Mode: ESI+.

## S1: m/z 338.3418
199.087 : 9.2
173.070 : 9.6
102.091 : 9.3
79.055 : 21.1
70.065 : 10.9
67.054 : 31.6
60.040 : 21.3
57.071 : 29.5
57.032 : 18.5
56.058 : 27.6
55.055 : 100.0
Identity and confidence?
Ion formula C22H44NO+; adduct and structure open. (p = 0.99). Elutes at 15.8 min.
Peak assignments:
  55.055: C4H7+
  57.071: C4H9+
  67.054: C5H7+
  70.065: C4H8N+
  79.055: C6H7+
  102.091: C5H12NO+

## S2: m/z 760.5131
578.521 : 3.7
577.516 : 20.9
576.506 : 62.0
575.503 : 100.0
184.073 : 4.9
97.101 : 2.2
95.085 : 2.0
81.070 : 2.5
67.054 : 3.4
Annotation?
phosphatidylserine; PS 34:2; C40H74NO10P; [M+H]+. Elutes at 15.9 min.
Peak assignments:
  575.503: C37H67O4+

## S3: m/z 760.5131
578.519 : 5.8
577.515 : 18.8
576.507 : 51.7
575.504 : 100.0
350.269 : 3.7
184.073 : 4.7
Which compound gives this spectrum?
[M+H]+ of PS 34:2, C40H74NO10P (rule-based lipid annotation). Elutes at 16.0 min.
Peak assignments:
  575.504: C37H67O4+

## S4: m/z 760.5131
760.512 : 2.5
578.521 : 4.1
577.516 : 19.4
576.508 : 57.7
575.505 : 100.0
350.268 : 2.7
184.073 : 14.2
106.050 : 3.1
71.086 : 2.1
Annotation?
PS 34:2, C40H74NO10P, [M+H]+; phosphatidylserine by its class-specific fragments. Elutes at 16.2 min.
Peak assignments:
  575.505: C37H67O4+
  760.512: C40H75NO10P+ (precursor)

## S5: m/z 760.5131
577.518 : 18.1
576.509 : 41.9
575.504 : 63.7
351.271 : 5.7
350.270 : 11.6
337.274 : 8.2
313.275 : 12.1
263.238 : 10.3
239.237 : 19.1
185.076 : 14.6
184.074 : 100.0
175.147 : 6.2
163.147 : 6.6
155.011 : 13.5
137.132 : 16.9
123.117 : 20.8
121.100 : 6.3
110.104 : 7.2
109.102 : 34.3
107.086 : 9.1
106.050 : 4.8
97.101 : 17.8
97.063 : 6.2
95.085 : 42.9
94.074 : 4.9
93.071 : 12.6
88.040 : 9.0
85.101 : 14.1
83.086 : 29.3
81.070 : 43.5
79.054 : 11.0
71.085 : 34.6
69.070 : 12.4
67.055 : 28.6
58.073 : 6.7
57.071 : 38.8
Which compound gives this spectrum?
Fragments are those of a phosphatidylserine. Mass fits PS 34:2, C40H74NO10P, as [M+H]+. Only the total of carbons and double bonds is known. Elutes at 16.2 min.
Peak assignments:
  57.071: C4H9+
  67.055: C5H7+
  69.070: C5H9+
  71.085: C5H11+
  79.054: C6H7+
  81.070: C6H9+
  83.086: C6H11+
  85.101: C6H13+
  88.040: C3H6NO2+
  93.071: C7H9+
  95.085: C7H11+
  97.101: C7H13+
  106.050: C3H8NO3+
  107.086: C8H11+
  109.102: C8H13+
  121.100: C9H13+
  123.117: C9H15+
  137.132: C10H17+
  155.011: C3H8O5P+
  163.147: C12H19+
  239.237: C16H31O+
  263.238: C18H31O+
  313.275: C22H35N+•
  337.274: C21H37O3+
  350.270: C21H36NO3+
  575.504: C37H67O4+
  577.518: C37H69O4+

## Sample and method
Sample origin: Tolypocladium inflatum
Acquired on: 6545 Q-TOF LC/MS
Study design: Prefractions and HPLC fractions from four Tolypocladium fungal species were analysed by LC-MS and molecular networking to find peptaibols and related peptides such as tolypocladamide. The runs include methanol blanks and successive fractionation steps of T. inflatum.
Preparation in this study: Fungal extracts were prefractionated and further separated by HPLC; fractions analysed on an Agilent 6545 Q-TOF LC/MS.
Title: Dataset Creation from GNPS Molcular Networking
